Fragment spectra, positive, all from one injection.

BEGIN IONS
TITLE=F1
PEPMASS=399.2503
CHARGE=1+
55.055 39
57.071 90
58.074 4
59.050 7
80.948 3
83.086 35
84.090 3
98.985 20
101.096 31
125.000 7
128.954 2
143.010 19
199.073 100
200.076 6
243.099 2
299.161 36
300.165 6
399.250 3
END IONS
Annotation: Tri(butoxyethyl)phosphate, CCCCOCCOP(=O)(OCCOCCCC)OCCOCCCC; C18H39O7P, [M+H]+. No standard was run. Likely class: Organic phosphoric acids and derivatives. (p = 0.97). Retention time: 5.6 min.
Candidates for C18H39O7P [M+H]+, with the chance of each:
  0.97 Tri(butoxyethyl)phosphate, CCCCOCCOP(=O)(OCCOCCCC)OCCOCCCC
  0.03 not listed
Fragment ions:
  399.250 = C18H40O7P+ (precursor)
  199.073 = C6H16O5P+
  143.010 = C2H8O5P+
  125.000 = C2H6O4P+
  101.096 = C6H13O+
  98.985 = H4O4P+
  83.086 = C6H11+
  59.050 = C3H7O+
  57.071 = C4H9+
  55.055 = C4H7+

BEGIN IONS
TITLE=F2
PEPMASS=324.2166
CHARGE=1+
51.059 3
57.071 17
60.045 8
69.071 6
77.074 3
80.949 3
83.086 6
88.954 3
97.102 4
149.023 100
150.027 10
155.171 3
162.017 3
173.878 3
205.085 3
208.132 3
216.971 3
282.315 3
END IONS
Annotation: C18H30NO4+; most likely C18H26O4 as [M+NH4]+. No structure assigned. Likely class: Benzene and substituted derivatives. (p = 0.93). Retention time: 5.8 min.
Fragment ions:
  149.023 = C8H5O3+
  97.102 = C7H13+
  83.086 = C6H11+
  69.071 = C5H9+
  57.071 = C4H9+

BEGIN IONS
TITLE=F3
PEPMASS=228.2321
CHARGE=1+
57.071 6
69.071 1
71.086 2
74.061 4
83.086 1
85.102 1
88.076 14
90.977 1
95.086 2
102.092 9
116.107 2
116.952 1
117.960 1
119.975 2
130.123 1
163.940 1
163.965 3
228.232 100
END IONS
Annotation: Tetradecanamide, CCCCCCCCCCCCCC(N)=O or a close isomer (C14H29NO, [M+H]+). Likely class: Fatty Acyls. (p = 0.90). Retention time: 5.8 min.
Candidates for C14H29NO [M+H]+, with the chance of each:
  0.90 Tetradecanamide, CCCCCCCCCCCCCC(N)=O
  0.10 not listed
Fragment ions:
  228.232 = C14H30NO+ (precursor)
  130.123 = C7H16NO+ (loss of C7H14)
  116.107 = C6H14NO+
  102.092 = C5H12NO+
  95.086 = C7H11+
  88.076 = C4H10NO+
  85.102 = C6H13+
  83.086 = C6H11+
  74.061 = C3H8NO+
  71.086 = C5H11+
  69.071 = C5H9+
  57.071 = C4H9+

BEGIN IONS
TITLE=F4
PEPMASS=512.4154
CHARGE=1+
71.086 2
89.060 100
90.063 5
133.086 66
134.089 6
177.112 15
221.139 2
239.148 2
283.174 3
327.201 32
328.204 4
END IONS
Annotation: C26H58NO8+; most likely C26H54O8 as [M+NH4]+. No structure assigned. Likely class: Organooxygen compounds. (p = 0.95). Retention time: 5.9 min.
Candidates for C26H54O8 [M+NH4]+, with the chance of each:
  0.30 Dodecylheptaglycol, CCCCCCCCCCCCOCCOCCOCCOCCOCCOCCOCCO
  0.05 CCCCCCCCCCC(C)OCCOCCOCCOCCOCCOCCOCCO (in silico)
  0.65 not listed
Fragment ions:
  177.112 = C8H17O4+
  133.086 = C6H13O3+
  89.060 = C4H9O2+

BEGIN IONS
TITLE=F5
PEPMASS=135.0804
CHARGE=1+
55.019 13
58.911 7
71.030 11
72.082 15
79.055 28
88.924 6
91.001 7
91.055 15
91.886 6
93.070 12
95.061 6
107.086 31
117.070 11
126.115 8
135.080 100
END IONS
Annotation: Ion formula C9H11O+; adduct and structure open. (p = 1.00). Retention time: 5.9 min.
Fragment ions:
  135.080 = C9H11O+ (precursor)
  117.070 = C9H9+ (loss of H2O)
  107.086 = C8H11+ (loss of CO)
  93.070 = C7H9+ (loss of C2H2O)
  91.055 = C7H7+ (loss of C2H4O)
  79.055 = C6H7+ (loss of C3H4O)
  55.019 = C3H3O+ (loss of C6H8)

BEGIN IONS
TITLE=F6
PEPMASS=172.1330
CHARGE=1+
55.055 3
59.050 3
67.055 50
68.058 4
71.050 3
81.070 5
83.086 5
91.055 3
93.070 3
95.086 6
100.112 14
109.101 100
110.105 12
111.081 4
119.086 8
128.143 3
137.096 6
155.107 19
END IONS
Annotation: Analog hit: FA 9:2 | [M+H]+ | delta +17.0265 | +H3N. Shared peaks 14, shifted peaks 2. Ion formula C9H18NO2+. The formula is firmer than the structure. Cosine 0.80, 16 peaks. Retention time: 6.0 min.
Fragment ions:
  155.107 = C9H15O2+ (loss of NH3)
  137.096 = C9H13O+ (loss of H2O + NH3)
  119.086 = C9H11+ (loss of 2 H2O + NH3)
  111.081 = C7H11O+ (loss of C2H7NO)
  109.101 = C8H13+ (loss of CH5NO2)
  100.112 = C6H14N+ (loss of C3H4O2)
  95.086 = C7H11+ (loss of C2H7NO2)
  93.070 = C7H9+ (loss of C2H9NO2)
  91.055 = C7H7+ (loss of C2H11NO2)
  83.086 = C6H11+ (loss of C3H7NO2)
  81.070 = C6H9+ (loss of C3H9NO2)
  71.050 = C4H7O+
  67.055 = C5H7+
  59.050 = C3H7O+
  55.055 = C4H7+

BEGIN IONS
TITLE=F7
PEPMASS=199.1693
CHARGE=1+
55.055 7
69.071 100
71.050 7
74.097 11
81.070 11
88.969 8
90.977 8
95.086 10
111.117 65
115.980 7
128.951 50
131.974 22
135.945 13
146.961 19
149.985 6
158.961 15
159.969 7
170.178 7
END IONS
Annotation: C12H23O2+; most likely C12H22O2 as [M+H]+. No structure assigned. (p = 0.98). Retention time: 6.1 min.
Fragment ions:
  111.117 = C8H15+ (loss of C4H8O2)
  95.086 = C7H11+
  81.070 = C6H9+
  71.050 = C4H7O+
  69.071 = C5H9+
  55.055 = C4H7+

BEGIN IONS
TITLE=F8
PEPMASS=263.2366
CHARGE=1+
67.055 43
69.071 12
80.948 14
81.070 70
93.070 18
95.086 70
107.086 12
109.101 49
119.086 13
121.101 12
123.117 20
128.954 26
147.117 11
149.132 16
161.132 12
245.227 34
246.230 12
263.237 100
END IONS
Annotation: Ion formula C18H31O+; adduct and structure open. Likely class: Fatty Acyls. (p = 1.00). Retention time: 6.2 min.
Fragment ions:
  263.237 = C18H31O+ (precursor)
  245.227 = C18H29+ (loss of H2O)
  161.132 = C12H17+
  149.132 = C11H17+
  147.117 = C11H15+
  123.117 = C9H15+
  121.101 = C9H13+
  119.086 = C9H11+
  109.101 = C8H13+
  107.086 = C8H11+
  95.086 = C7H11+
  93.070 = C7H9+
  81.070 = C6H9+
  69.071 = C5H9+
  67.055 = C5H7+

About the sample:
MS platform: Q Exactive
Study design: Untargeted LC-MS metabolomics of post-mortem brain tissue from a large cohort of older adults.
Run details: run type: blank
Project: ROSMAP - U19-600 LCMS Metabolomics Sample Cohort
